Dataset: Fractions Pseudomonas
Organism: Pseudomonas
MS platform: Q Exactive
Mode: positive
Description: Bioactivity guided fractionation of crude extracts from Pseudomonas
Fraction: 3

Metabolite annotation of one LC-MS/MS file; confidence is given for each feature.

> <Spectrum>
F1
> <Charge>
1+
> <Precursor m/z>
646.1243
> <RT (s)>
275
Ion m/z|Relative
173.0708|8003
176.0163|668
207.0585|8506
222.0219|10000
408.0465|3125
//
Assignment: No confident match or formula.

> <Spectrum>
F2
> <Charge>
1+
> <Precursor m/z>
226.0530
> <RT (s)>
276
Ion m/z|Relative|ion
84.9598|495|
120.0443|5498|C7H6NO+
121.0283|702|C7H5O2+
162.0072|756|
178.0319|4651|C9H8NOS+
190.0319|646|C10H8NOS+
208.0425|10000|C10H10NO2S+
226.0532|5059|precursor
//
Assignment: C10H12NO3S+; most likely C10H11NO3S as [M+H]+. No structure assigned. Confidence 0.95.
Possible structures for C10H11NO3S [M+H]+ (probability): OCC1N=C(c2ccccc2O)SC1O (in silico), p=5%; Oc1ccccc1C1=NC(C(O)O)CS1 (in silico), p=4%; OCC1(O)CSC(c2ccccc2O)=N1 (in silico), p=3%; none of these, p=88%

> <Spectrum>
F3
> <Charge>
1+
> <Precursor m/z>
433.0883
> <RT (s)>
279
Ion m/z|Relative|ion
120.0443|453|C7H6NO+
137.0054|2494|C7H5OS+
178.0319|565|C9H8NOS+
208.0425|10000|C10H10NO2S+
415.0776|2244|C20H19N2O4S2+
//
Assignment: C20H21N2O5S2+; most likely C20H20N2O5S2 as [M+H]+. No structure assigned. Class: Phenols. Confidence 0.98.

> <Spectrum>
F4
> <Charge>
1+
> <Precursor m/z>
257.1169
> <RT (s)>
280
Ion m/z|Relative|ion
141.0697|658|C11H9+
155.0853|834|C12H11+
167.0854|436|C13H11+
169.0647|2365|C12H9O+
169.1010|1118|C13H13+
178.0775|641|
179.0855|651|C14H11+
181.1011|632|C14H13+
182.0725|1064|C13H10O+•
183.0804|1170|C13H11O+
183.1170|829|C14H15+
193.1010|4678|C15H13+
196.0881|403|
197.0957|515|C14H13O+
211.1116|10000|C15H15O+
239.1065|1648|C16H15O2+
//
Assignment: The ion is C16H17O3+. Confidence 1.00.

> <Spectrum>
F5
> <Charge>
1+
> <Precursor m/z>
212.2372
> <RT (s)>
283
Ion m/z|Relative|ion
83.0856|3596|C6H11+
85.1012|192|C6H13+
97.1011|2534|C7H13+
111.1167|608|C8H15+
212.2371|10000|precursor
//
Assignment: The ion is C14H30N+. Confidence 1.00.

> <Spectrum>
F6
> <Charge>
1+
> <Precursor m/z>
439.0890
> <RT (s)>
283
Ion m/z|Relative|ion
161.0707|764|C9H9N2O+
173.0707|1107|C10H9N2O+
174.0786|885|
190.0318|4204|C10H8NOS+
205.0429|10000|C10H9N2OS+
206.0507|1494|C10H10N2OS+•
207.0585|6211|C10H11N2OS+
394.0676|1993|C20H16N3O2S2+
439.0889|1869|precursor
//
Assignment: C21H19N4O3S2+; most likely C21H18N4O3S2 as [M+H]+. No structure assigned. Confidence 0.93.

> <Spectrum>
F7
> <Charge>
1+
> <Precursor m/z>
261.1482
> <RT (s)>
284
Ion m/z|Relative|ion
81.0701|587|C6H9+
91.0543|543|C7H7+
99.0804|10000|C6H11O+
117.0695|776|C9H9+
127.0752|6362|C7H11O2+
129.0697|1971|C10H9+
131.0855|680|C10H11+
141.0697|4290|C11H9+
143.0854|1908|C11H11+
155.0854|3948|C12H11+
157.1011|713|C12H13+
159.0804|1483|C11H11O+
165.0698|1115|C13H9+
167.0852|419|C13H11+
168.0932|407|
169.1011|3975|C13H13+
179.0854|1315|C14H11+
181.1011|1816|C14H13+
183.1166|3230|C14H15+
185.0955|544|C13H13O+
197.0961|870|C14H13O+
197.1323|9751|C15H17+
199.1117|573|C14H15O+
207.1167|4353|C16H15+
215.1436|424|C15H19O+
225.1273|8052|C16H17O+
243.1377|876|C16H19O2+
261.1484|1158|precursor
//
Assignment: The ion is C16H21O3+. Confidence 1.00.

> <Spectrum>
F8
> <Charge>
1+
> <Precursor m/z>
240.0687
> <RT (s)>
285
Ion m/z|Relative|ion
86.0601|408|C4H8NO+
103.0211|900|C4H7OS+
107.0490|2108|C7H7O+
112.0392|3596|C5H6NO2+
120.0478|999|C4H10NOS+
121.0283|3079|C7H5O2+
131.0490|1458|C9H7O+
146.0599|1249|C9H8NO+
174.0548|6748|C10H8NO2+
190.0319|864|C10H8NOS+
206.0810|10000|C11H12NO3+
208.0424|453|C10H10NO2S+
240.0686|1733|precursor
//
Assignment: C11H14NO3S+; most likely C11H13NO3S as [M+H]+. No structure assigned. Confidence 0.98.

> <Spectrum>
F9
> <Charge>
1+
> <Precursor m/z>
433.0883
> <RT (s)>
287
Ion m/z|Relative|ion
120.0443|609|C7H6NO+
137.0054|1783|C7H5OS+
178.0320|903|C9H8NOS+
208.0426|10000|C10H10NO2S+
415.0777|2690|C20H19N2O4S2+
//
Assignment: C20H21N2O5S2+; most likely C20H20N2O5S2 as [M+H]+. No structure assigned. Confidence 0.98.

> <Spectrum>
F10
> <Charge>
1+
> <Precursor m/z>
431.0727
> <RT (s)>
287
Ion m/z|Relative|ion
137.0054|3979|C7H5OS+
206.0269|3276|C10H8NO2S+
208.0425|10000|C10H10NO2S+
367.0567|660|C19H15N2O2S2+
395.0513|412|C20H15N2O3S2+
413.0621|1757|C20H17N2O4S2+
//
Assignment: C20H19N2O5S2+; most likely C20H18N2O5S2 as [M+H]+. No structure assigned. Confidence 0.91.

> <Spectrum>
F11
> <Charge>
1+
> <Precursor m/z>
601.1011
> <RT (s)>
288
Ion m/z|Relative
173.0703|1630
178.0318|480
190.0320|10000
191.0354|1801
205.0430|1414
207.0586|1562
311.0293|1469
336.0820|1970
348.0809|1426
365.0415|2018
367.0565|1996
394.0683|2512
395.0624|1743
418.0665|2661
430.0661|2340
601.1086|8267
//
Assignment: Unknown.

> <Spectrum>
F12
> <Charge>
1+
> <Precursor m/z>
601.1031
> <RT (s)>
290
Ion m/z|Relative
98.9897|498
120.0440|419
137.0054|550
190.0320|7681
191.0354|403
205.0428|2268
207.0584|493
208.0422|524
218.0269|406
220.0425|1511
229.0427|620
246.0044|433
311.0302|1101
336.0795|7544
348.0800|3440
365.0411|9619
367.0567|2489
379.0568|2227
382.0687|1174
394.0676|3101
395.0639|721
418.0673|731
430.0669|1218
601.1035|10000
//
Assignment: Unassigned.

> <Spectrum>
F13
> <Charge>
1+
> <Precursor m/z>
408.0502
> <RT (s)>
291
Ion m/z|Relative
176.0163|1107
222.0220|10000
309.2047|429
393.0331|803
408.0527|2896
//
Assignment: Unassigned.

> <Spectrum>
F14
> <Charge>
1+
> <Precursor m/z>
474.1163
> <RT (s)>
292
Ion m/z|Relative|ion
120.0443|1058|C7H6NO+
137.0056|2202|C7H5OS+
153.0244|584|
161.0708|764|C9H9N2O+
173.0711|675|C10H9N2O+
178.0320|5103|C9H8NOS+
190.0320|5288|C10H8NOS+
191.0405|495|
192.0476|460|C10H10NOS+
205.0434|500|C10H9N2OS+
206.0269|1025|C10H8NO2S+
207.0582|1266|C10H11N2OS+
208.0426|8228|C10H10NO2S+
219.0588|748|C11H11N2OS+
221.0378|1736|
222.0583|5454|C11H12NO2S+
235.0536|833|
260.0195|1770|C13H10NOS2+
277.0461|677|C13H13N2OS2+
289.0627|494|C14H13N2O3S+
305.0409|1014|C14H13N2O2S2+
396.0832|765|C20H18N3O2S2+
414.0937|1589|C20H20N3O3S2+
424.0779|1215|C21H18N3O3S2+
442.0887|10000|C21H20N3O4S2+
456.1040|1476|C22H22N3O4S2+
//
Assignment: C22H24N3O5S2+; most likely C22H23N3O5S2 as [M+H]+. No structure assigned. Confidence 0.98.

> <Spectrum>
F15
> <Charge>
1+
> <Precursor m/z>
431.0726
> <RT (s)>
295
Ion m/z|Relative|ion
137.0054|3811|C7H5OS+
152.0705|629|C8H10NO2+
178.0320|1120|C9H8NOS+
206.0269|3108|C10H8NO2S+
207.0345|450|
208.0425|10000|C10H10NO2S+
367.0567|522|C19H15N2O2S2+
413.0620|1159|C20H17N2O4S2+
431.0725|1714|precursor
//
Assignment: C20H19N2O5S2+; most likely C20H18N2O5S2 as [M+H]+. No structure assigned. Confidence 0.91.

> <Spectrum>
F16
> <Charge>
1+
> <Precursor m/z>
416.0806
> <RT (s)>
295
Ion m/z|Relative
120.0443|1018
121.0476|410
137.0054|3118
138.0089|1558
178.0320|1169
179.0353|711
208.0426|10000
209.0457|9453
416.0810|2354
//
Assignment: Unassigned.

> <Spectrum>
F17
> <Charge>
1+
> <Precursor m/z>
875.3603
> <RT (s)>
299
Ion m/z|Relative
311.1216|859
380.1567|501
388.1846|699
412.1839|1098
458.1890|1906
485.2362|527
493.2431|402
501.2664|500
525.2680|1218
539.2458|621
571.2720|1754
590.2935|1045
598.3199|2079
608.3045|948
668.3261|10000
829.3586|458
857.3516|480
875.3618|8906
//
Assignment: Unknown.

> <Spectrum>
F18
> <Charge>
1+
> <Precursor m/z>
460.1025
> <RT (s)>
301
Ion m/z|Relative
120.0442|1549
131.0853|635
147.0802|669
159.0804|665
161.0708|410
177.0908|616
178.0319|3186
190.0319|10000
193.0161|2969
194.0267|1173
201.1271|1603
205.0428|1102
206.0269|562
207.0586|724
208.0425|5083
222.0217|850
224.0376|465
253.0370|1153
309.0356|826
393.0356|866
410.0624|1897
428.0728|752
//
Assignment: Unassigned.

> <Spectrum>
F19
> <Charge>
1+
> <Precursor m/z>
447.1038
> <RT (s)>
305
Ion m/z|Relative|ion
120.0443|667|C7H6NO+
137.0055|1865|C7H5OS+
178.0320|1143|C9H8NOS+
208.0426|10000|C10H10NO2S+
415.0778|2534|C20H19N2O4S2+
//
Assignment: C21H23N2O5S2+; most likely C21H22N2O5S2 as [M+H]+. No structure assigned. Confidence 0.99.

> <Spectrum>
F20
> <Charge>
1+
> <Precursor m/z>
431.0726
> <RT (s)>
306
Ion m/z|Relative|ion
137.0055|3440|C7H5OS+
178.0321|440|C9H8NOS+
206.0271|3525|C10H8NO2S+
208.0426|10000|C10H10NO2S+
367.0569|662|C19H15N2O2S2+
395.0516|430|C20H15N2O3S2+
413.0622|1671|C20H17N2O4S2+
//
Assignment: C20H19N2O5S2+; most likely C20H18N2O5S2 as [M+H]+. No structure assigned. Confidence 0.91.

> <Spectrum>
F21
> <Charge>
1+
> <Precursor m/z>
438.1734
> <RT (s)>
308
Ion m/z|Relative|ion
91.0542|1715|C7H7+
115.0541|435|C9H7+
117.0698|1412|C9H9+
120.0443|1185|C7H6NO+
128.0620|796|
129.0698|5176|C10H9+
141.0698|6147|C11H9+
143.0855|6079|C11H11+
153.0698|2839|C12H9+
154.0776|1528|C12H10+•
155.0855|955|C12H11+
157.1011|757|C12H13+
165.0699|3313|C13H9+
166.0777|1098|C13H10+•
167.0855|4915|C13H11+
169.1012|10000|C13H13+
171.1167|1107|C13H15+
178.0321|927|C9H8NOS+
180.0933|4026|C14H12+•
183.1168|687|C14H15+
193.1009|706|C15H13+
195.1167|7563|C15H15+
208.0426|3982|C10H10NO2S+
213.1276|413|C15H17O+
//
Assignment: The ion is C25H28NO4S+. Confidence 0.96.

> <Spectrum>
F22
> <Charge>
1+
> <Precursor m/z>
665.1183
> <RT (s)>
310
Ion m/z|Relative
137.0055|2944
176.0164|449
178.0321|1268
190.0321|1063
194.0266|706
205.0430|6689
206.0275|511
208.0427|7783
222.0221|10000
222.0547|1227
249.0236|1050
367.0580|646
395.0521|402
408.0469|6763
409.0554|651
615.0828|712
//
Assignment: No annotation.
